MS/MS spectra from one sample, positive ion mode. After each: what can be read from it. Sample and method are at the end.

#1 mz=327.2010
73.029 : 8 "C3H5O2+", 87.044 : 7 "C4H7O2+", 89.060 : 100 "C4H9O2+", 90.063 : 5, 121.040 : 54
133.086 : 56 "C6H13O3+", 177.112 : 11 "C8H17O4+", 196.072 : 34, 283.175 : 17 "C12H27O7+", 327.201 : 7 "C14H31O8+ (precursor)"
Assignment: [M+H]+ of C14H30O8: heptaethylene glycol, OCCOCCOCCOCCOCCOCCOCCO, or an isomer much like it. Eluted at 0.4 min.
Possible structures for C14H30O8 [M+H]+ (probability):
- heptaethylene glycol, OCCOCCOCCOCCOCCOCCOCCO 0.46
- something else 0.54

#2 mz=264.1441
86.097 : 27 "C5H12N+", 87.044 : 13 "C4H7O2+", 131.058 : 14, 164.985 : 18, 182.118 : 16 "C10H16NO2+"
200.128 : 100 "C10H18NO3+", 218.139 : 25 "C10H20NO4+", 228.123 : 41 "C11H18NO4+", 246.134 : 90 "C11H20NO5+", 247.137 : 14
Assignment: Likely formula C11H21NO6 ([M+H]+, ion C11H22NO6+). Likely class: Carboxylic acids and derivatives. Eluted at 0.4 min.
Possible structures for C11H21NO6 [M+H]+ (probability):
- CC(C)CC(NCC(=O)C(O)C(O)CO)C(=O)O 0.19
- CC(C)CC(NCC1(O)OCC(O)C1O)C(=O)O (in silico) 0.06
- something else 0.75

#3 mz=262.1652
59.050 : 5 "C3H7O+", 60.081 : 13 "C3H10N+", 85.029 : 100 "C4H5O2+", 87.044 : 19 "C4H7O2+", 101.060 : 5 "C5H9O2+"
103.039 : 6 "C4H7O3+", 144.102 : 5 "C7H14NO2+", 145.050 : 21 "C6H9O4+", 185.081 : 7 "C9H13O4+", 262.165 : 89 "C12H24NO5+ (precursor)"
Assignment: [M+H]+ of CAR 5:0;O, C12H23NO5 (rule-based lipid annotation). Only the carbons, unsaturation and extra oxygens of the chain are known. Eluted at 0.4 min.

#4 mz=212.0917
70.065 : 54 "C4H8N+", 87.044 : 69 "C4H7O2+", 105.034 : 24 "C7H5O+", 112.087 : 40, 126.055 : 100 "C6H8NO2+"
127.059 : 7, 149.060 : 47 "C9H9O2+", 153.054 : 9 "C8H9O3+", 167.070 : 6 "C9H11O3+", 212.092 : 72 "C10H14NO4+ (precursor)"
Assignment: The ion is C10H14NO4+. Likely class: Pyridines and derivatives. Eluted at 0.4 min.
Possible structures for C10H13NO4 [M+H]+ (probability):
- 4-(3-hydroxy-2-methyl-4-oxo-1-pyridinyl)butanoic acid, Cc1c(O)c(=O)ccn1CCCC(=O)O 0.27
- something else 0.73

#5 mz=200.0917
84.081 : 72 "C5H10N+", 85.065 : 17 "C5H9O+", 126.091 : 51 "C7H12NO+", 128.951 : 14, 144.102 : 100 "C7H14NO2+"
145.106 : 8, 146.961 : 8, 172.097 : 85 "C8H14NO3+", 173.101 : 8, 200.092 : 31 "C9H14NO4+ (precursor)"
Assignment: The ion is C9H14NO4+. Eluted at 0.5 min.

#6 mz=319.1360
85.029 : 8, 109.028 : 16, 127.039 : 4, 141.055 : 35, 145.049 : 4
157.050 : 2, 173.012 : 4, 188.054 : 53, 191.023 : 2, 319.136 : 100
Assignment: No confident match or formula. Eluted at 0.5 min.

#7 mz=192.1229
86.060 : 64, 87.044 : 100 "C4H7O2+", 97.065 : 25 "C6H9O+", 111.081 : 28 "C7H11O+", 115.076 : 30 "C6H11O2+"
129.055 : 44 "C6H9O3+", 139.075 : 79 "C8H11O2+", 157.086 : 99 "C8H13O3+", 164.985 : 26, 175.097 : 33 "C8H15O4+"
Assignment: The ion is C8H18NO4+. Eluted at 0.5 min.

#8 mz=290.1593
60.081 : 24 "C3H10N+", 85.029 : 92 "C4H5O2+", 101.060 : 16 "C5H9O2+", 111.044 : 17 "C6H7O2+", 129.055 : 37 "C6H9O3+"
185.000 : 10, 213.076 : 16 "C10H13O5+", 229.026 : 18, 231.087 : 33 "C10H15O6+", 290.159 : 100 "C13H24NO6+ (precursor)"
Assignment: Fragments are those of a acylcarnitine. Mass fits CAR 6:1;O2, C13H23NO6, as [M+H]+. The places of the oxygens and of any double bond are not determined. Eluted at 0.5 min.

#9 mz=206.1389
58.066 : 12 "C3H8N+", 74.024 : 10 "C2H4NO2+", 76.076 : 100 "C3H10NO+", 95.049 : 5 "C6H7O+", 102.055 : 25 "C4H8NO2+ from *C(=O)NCCCO"
103.075 : 6 "C5H11O2+ from *C(O)C(C)(C)CO", 113.060 : 5 "C6H9O2+", 170.118 : 15 "C9H16NO2+", 188.128 : 33 "C9H18NO3+", 206.139 : 67 "C9H20NO4+ (precursor)"
Assignment: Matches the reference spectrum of Dexpanthenol. Formula C9H19NO4, ion [M+H]+, structure CC(C)(CO)C(O)C(=O)NCCCO. Eluted at 0.6 min.

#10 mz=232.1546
60.081 : 9 "C3H10N+", 74.060 : 3, 85.029 : 100 "C4H5O2+", 86.032 : 5, 144.102 : 3 "C7H14NO2+"
152.071 : 4, 173.081 : 19 "C8H13O4+", 186.022 : 9, 215.089 : 10, 232.155 : 40 "C11H22NO4+ (precursor)"
Assignment: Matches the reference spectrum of CAR 4:0: C11H21NO4, ion [M+H]+. Branching and the place of the chain on the backbone are not determined. Class: acylcarnitine. Eluted at 0.6 min.

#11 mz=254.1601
87.044 : 100 "C4H7O2+", 103.039 : 10 "C4H7O3+", 114.066 : 15, 131.071 : 13 "C6H11O3+", 163.097 : 15 "C7H15O4+"
193.095 : 7, 195.042 : 9, 209.102 : 18 "C8H17O6+", 213.922 : 11, 219.123 : 10 "C10H19O5+"
Assignment: Likely formula C10H20O6 ([M+NH4]+, ion C10H24NO6+). Eluted at 0.6 min.

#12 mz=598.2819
74.060 : 26 "C3H8NO+", 84.045 : 21 "C4H6NO+", 126.055 : 100 "C6H8NO2+", 138.055 : 41 "C7H8NO2+", 144.066 : 40 "C6H10NO3+"
168.066 : 16 "C8H10NO3+", 186.076 : 72 "C8H12NO4+", 204.087 : 93 "C8H14NO5+", 233.150 : 77 "C10H21N2O4+", 366.139 : 16 "C14H24NO10+"
Assignment: Likely formula C24H43N3O14 ([M+H]+, ion C24H44N3O14+). Likely class: Organooxygen compounds. Eluted at 0.7 min.
Possible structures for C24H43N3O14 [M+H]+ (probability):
- CCC(C)C(NC(=O)C(N)C(C)OC1OC(CO)C(O)C(OC2OC(CO)C(O)C(O)C2O)C1NC(C)=O)C(=O)O (in silico) 0.08
- CC(=O)NC1C(OC(C)C(N)C(=O)NC(CC(C)C)C(=O)O)OC(CO)C(O)C1OC1OC(CO)C(O)C(O)C1O (in silico) 0.04
- something else 0.88

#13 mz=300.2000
87.044 : 21 "C4H7O2+", 89.060 : 100 "C4H9O2+ from *CCOCCO", 90.063 : 5, 131.070 : 6 "C6H11O3+", 133.086 : 54 "C6H13O3+ from *CCOCCOCCO"
134.089 : 6, 177.112 : 16, 219.123 : 5 "C10H19O5+", 283.175 : 46 "C12H27O7+", 284.179 : 7
Assignment: Hexaethylene glycol, OCCOCCOCCOCCOCCOCCO; C12H26O7, [M+NH4]+. No standard was run. Likely class: Organooxygen compounds. Eluted at 0.7 min.
Possible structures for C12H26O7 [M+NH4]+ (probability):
- Hexaethylene glycol, OCCOCCOCCOCCOCCOCCO 0.91
- something else 0.09

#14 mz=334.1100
85.029 : 11 "C4H5O2+", 89.060 : 2, 137.060 : 12 "C8H9O2+", 149.060 : 29 "C9H9O2+", 150.063 : 27
202.070 : 100 "C7H9N5NaO+", 203.074 : 10, 334.112 : 39 "C12H17N5NaO5+ (precursor)"
Assignment: Likely formula C12H17N5O5 ([M+Na]+, ion C12H17N5NaO5+). Likely class: Purine nucleosides. Eluted at 0.7 min.
Possible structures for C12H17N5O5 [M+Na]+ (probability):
- N2,N2-Dimethylguanosine, CN(C)c1nc2c(ncn2C2OC(CO)C(O)C2O)c(=O)[nH]1 0.30
- CCNc1nc2c(ncn2C2OC(CO)C(O)C2O)c(=O)[nH]1 0.04
- something else 0.66

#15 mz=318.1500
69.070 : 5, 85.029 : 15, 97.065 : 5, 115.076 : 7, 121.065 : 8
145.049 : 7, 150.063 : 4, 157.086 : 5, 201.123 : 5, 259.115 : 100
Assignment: Not annotated. Eluted at 0.7 min.

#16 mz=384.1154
136.062 : 7 "C5H6N5+ protonated adenine", 162.078 : 9 "C7H8N5+", 188.057 : 4 "C8H6N5O+", 192.052 : 4 "C7H6N5O2+", 206.067 : 5
234.063 : 8 "C9H8N5O3+", 252.073 : 100 "C9H10N5O4+ from *n1cnc2c(NC(CC(=O)O)C(=O)O)ncnc21", 253.076 : 11, 384.115 : 16 "C14H18N5O8+ (precursor)"
Assignment: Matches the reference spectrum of S-N6-succinyladenosine. Formula C14H17N5O8, ion [M+H]+, structure C(CC(=O)O)(Nc1ncnc2c1ncn2C1OC(CO)C(O)C1O)C(=O)O. Eluted at 0.7 min.

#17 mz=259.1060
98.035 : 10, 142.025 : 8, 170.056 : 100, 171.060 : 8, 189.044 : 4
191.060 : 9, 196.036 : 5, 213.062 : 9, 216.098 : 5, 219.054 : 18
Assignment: No confident match or formula. Eluted at 0.7 min.

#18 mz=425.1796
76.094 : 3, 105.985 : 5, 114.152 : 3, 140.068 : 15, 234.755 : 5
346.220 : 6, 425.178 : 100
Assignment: Not annotated. Eluted at 0.8 min.

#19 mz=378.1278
71.086 : 2 "C5H11+", 89.060 : 2 "C4H9O2+", 138.053 : 30 "C5H9NNaO2+", 235.069 : 27 "C9H12N2NaO4+", 236.071 : 2
263.064 : 35 "C10H12N2NaO5+", 264.066 : 5, 281.074 : 42 "C10H14N2NaO6+", 282.076 : 6, 378.127 : 100 "C15H21N3NaO7+ (precursor)"
Assignment: Likely formula C15H21N3O7 ([M+Na]+, ion C15H21N3NaO7+). Eluted at 0.8 min.
Possible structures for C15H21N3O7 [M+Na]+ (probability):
- O=C(O)CCC(NC(=O)C1CCC(=O)N1)C(=O)N1CCCC1C(=O)O (in silico) 0.20
- something else 0.80

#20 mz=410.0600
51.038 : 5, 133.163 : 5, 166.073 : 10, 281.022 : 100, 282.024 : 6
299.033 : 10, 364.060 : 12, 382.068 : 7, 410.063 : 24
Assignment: No confident match or formula. Eluted at 0.8 min.

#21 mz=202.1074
86.060 : 82 "C4H8NO+", 97.065 : 27 "C6H9O+", 98.060 : 24 "C5H8NO+", 99.044 : 100 "C5H7O2+", 109.065 : 63 "C7H9O+"
113.096 : 24 "C7H13O+", 127.075 : 30 "C7H11O2+", 139.075 : 26 "C8H11O2+", 155.107 : 37, 184.097 : 51 "C9H14NO3+"
Assignment: The ion is C9H16NO4+. Eluted at 0.8 min.

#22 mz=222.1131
58.066 : 37 "C3H8N+", 73.029 : 67 "C3H5O2+", 89.060 : 31, 90.977 : 12, 91.054 : 12 "C7H7+"
119.049 : 38 "C8H7O+", 133.086 : 10, 163.039 : 15 "C9H7O3+", 178.123 : 51 "C11H16NO+", 222.113 : 100 "C12H16NO3+ (precursor)"
Assignment: Ion formula probably C12H16NO3+. Eluted at 0.8 min.

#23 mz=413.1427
87.044 : 3 "C4H7O2+", 140.068 : 5, 185.042 : 4 "C6H10NaO5+", 189.053 : 5 "C9H10NaO3+", 250.081 : 9 "C11H15NaO5+•"
251.089 : 15 "C11H16NaO5+", 252.092 : 1, 269.044 : 1, 394.093 : 5, 413.142 : 100 "C17H26NaO10+ (precursor)"
Assignment: Likely formula C17H26O10 ([M+Na]+, ion C17H26NaO10+). Eluted at 0.9 min.
Possible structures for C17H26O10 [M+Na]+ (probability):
- COc1cc(CC(O)CO)cc(OC)c1OC1OC(CO)C(O)C(O)C1O 0.48
- something else 0.52

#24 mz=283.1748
73.029 : 10, 87.044 : 9 "C4H7O2+", 89.060 : 100 "C4H9O2+ from *CCOCCO", 90.063 : 3, 133.086 : 50 "C6H13O3+ from *CCOCCOCCO"
177.113 : 8 "C8H17O4+ from *CCOCCOCCOCCO", 223.095 : 6, 239.149 : 25 "C10H23O6+", 242.996 : 9, 283.178 : 5 "C12H27O7+ (precursor)"
Assignment: Hexaethylene glycol, C12H26O7, [M+H]+, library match (level 2). SMILES C(O)COCCOCCOCCOCCOCCO. Belongs to Organic oxygen compounds / Organooxygen compounds. Eluted at 1.0 min.

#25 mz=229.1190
72.081 : 83 "C4H10N+", 84.045 : 72 "C4H6NO+", 86.097 : 12 "C5H12N+", 116.071 : 21 "C5H10NO2+", 118.086 : 65 "C5H12NO2+"
138.091 : 9 "C8H12NO+", 167.070 : 15 "C9H11O3+", 183.113 : 100 "C9H15N2O2+", 184.117 : 12, 229.119 : 14 "C10H17N2O4+ (precursor)"
Assignment: The ion is C10H17N2O4+. Likely class: Carboxylic acids and derivatives. Eluted at 1.0 min.

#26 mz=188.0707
118.065 : 22 "C8H8N+", 125.060 : 21, 144.026 : 16, 144.081 : 17 "C10H10N+", 146.060 : 100 "C9H8NO+"
147.064 : 12, 153.031 : 33, 163.941 : 11, 171.065 : 17, 188.071 : 34 "C11H10NO2+ (precursor)"
Assignment: The ion is C11H10NO2+. Eluted at 1.0 min.

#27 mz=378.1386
85.029 : 12 "C4H5O2+", 95.049 : 7 "C6H7O+", 123.044 : 11 "C7H7O2+", 140.047 : 47 "C7H8O3+•", 155.070 : 66 "C8H11O3+"
156.074 : 5, 180.087 : 7 "C6H14NO5+", 181.050 : 9 "C9H9O4+", 199.060 : 100 "C9H11O5+", 200.064 : 9
Assignment: [M+NH4]+ of C15H20O10: Glucosyringic acid, COc1cc(C(=O)O)cc(OC)c1OC1OC(CO)C(O)C(O)C1O, or an isomer much like it. Likely class: Tannins. Eluted at 1.1 min.
Possible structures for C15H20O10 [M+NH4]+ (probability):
- Glucosyringic acid, COc1cc(C(=O)O)cc(OC)c1OC1OC(CO)C(O)C(O)C1O 0.40
- Benzoic acid + 1O, 2MeO, O-Hex, COc1cc(C(=O)OC2OC(CO)C(O)C(O)C2O)cc(OC)c1O 0.12
- something else 0.48

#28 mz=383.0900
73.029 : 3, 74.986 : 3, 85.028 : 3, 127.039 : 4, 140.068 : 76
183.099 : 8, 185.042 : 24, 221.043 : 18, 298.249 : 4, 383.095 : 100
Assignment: No confident match or formula. Eluted at 1.1 min.

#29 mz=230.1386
70.066 : 12 "C4H8N+", 72.081 : 8 "C4H10N+", 86.097 : 58 "C5H12N+", 97.065 : 15 "C6H9O+", 116.071 : 100 "C5H10NO2+"
117.074 : 8, 133.101 : 19 "C10H13+", 167.107 : 8 "C10H15O2+", 175.112 : 14, 193.123 : 14
Assignment: The ion is C11H20NO4+. Likely class: Carboxylic acids and derivatives. Eluted at 1.1 min.

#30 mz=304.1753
60.081 : 21 "C3H10N+", 85.029 : 67 "C4H5O2+", 89.023 : 11 "C3H5O3+", 115.075 : 11 "C6H11O2+", 125.060 : 43 "C7H9O2+"
143.070 : 34 "C7H11O3+", 161.081 : 13 "C7H13O4+", 227.092 : 26 "C11H15O5+", 245.102 : 12 "C11H17O6+", 304.175 : 100 "C14H26NO6+ (precursor)"
Assignment: Fragments are those of a acylcarnitine. Mass fits CAR 7:1;O2, C14H25NO6, as [M+H]+. Only the carbons, unsaturation and extra oxygens of the chain are known. Eluted at 1.2 min.

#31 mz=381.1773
70.066 : 100 "C4H8N+", 116.071 : 8 "C5H10NO2+", 136.076 : 14 "C8H10NO+", 178.087 : 12 "C10H12NO2+", 182.081 : 10 "C9H12NO3+"
183.077 : 3, 213.123 : 31 "C10H17N2O3+", 214.126 : 5, 224.092 : 6 "C11H14NO4+", 266.114 : 13 "C12H16N3O4+"
Assignment: Likely formula C17H24N4O6 ([M+H]+, ion C17H25N4O6+). Eluted at 1.3 min.
Possible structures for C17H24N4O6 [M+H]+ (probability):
- O=C1CCC(C(=O)NCC(=O)N2CCCC2C(=O)N2CCCC2C(=O)O)N1 (in silico) 0.20
- something else 0.80

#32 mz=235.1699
57.070 : 15 "C4H9+", 86.060 : 16, 87.044 : 20 "C4H7O2+", 153.091 : 7 "C9H13O2+", 155.107 : 21 "C9H15O2+"
177.055 : 15, 178.086 : 6, 179.107 : 24 "C11H15O2+", 199.096 : 6, 235.169 : 100 "C15H23O2+ (precursor)"
Assignment: The ion is C15H23O2+. Eluted at 1.3 min.
Possible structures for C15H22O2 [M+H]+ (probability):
- 3,5-Di-tert-butylsalicylaldehyde, CC(C)(C)c1cc(C=O)c(O)c(C(C)(C)C)c1 0.14
- 3,5-Ditert-butyl-4-hydroxybenzaldehyde, CC(C)(C)c1cc(C=O)cc(C(C)(C)C)c1O 0.11
- something else 0.75

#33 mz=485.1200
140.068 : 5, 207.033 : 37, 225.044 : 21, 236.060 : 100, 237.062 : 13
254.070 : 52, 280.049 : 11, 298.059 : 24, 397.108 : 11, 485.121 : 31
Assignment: Unknown. Eluted at 1.3 min.

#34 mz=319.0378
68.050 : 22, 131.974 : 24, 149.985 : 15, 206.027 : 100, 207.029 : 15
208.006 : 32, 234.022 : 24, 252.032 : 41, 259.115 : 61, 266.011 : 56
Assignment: No annotation. Eluted at 1.3 min.

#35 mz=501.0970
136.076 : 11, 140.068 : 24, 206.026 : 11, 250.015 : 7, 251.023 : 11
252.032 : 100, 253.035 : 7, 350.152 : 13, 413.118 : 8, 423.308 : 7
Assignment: No annotation. Eluted at 1.3 min.

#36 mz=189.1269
99.044 : 19, 105.070 : 20 "C8H9+", 145.101 : 17 "C11H13+", 147.117 : 100 "C11H15+", 148.121 : 11
156.094 : 16 "C12H12+•", 164.985 : 13, 171.117 : 40 "C13H15+", 173.081 : 11, 189.127 : 47 "C13H17O+ (precursor)"
Assignment: The ion is C13H17O+. Eluted at 1.3 min.

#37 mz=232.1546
72.081 : 42, 85.028 : 46 "C4H5O2+", 95.049 : 88 "C6H7O+", 99.044 : 48 "C5H7O2+", 113.060 : 100 "C6H9O2+"
137.060 : 38 "C8H9O2+", 155.071 : 75 "C8H11O3+", 170.117 : 41 "C9H16NO2+", 197.081 : 47, 215.092 : 35
Assignment: The ion is C11H22NO4+. Eluted at 1.3 min.

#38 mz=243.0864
137.060 : 15 "C8H9O2+", 140.047 : 57 "C7H8O3+•", 155.070 : 100 "C8H11O3+", 165.055 : 18 "C9H9O3+", 181.050 : 67 "C9H9O4+"
193.050 : 24 "C10H9O4+", 195.065 : 13 "C10H11O4+", 207.065 : 24 "C11H11O4+", 225.076 : 18 "C11H13O5+", 243.087 : 13 "C11H15O6+ (precursor)"
Assignment: Likely formula C11H14O6 ([M+H]+, ion C11H15O6+). Likely class: Organooxygen compounds. Eluted at 1.3 min.
Possible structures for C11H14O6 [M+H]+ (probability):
- 2,3-dihydroxy-1-(4-hydroxy-3,5-dimethoxyphenyl)propan-1-one, COc1cc(C(=O)C(O)CO)cc(OC)c1O 0.48
- methyl 2-hydroxy-2-(4-hydroxy-3,5-dimethoxyphenyl)acetate, COC(=O)C(O)c1cc(OC)c(O)c(OC)c1 0.04
- something else 0.48

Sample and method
Sample origin: Homo sapiens
Acquired on: Q Exactive
Sample: material: feces; time: day 2; method: C18 reverse phase, positive ESI, Q Exactive; extract: ethanol-water (9:1)
Accession: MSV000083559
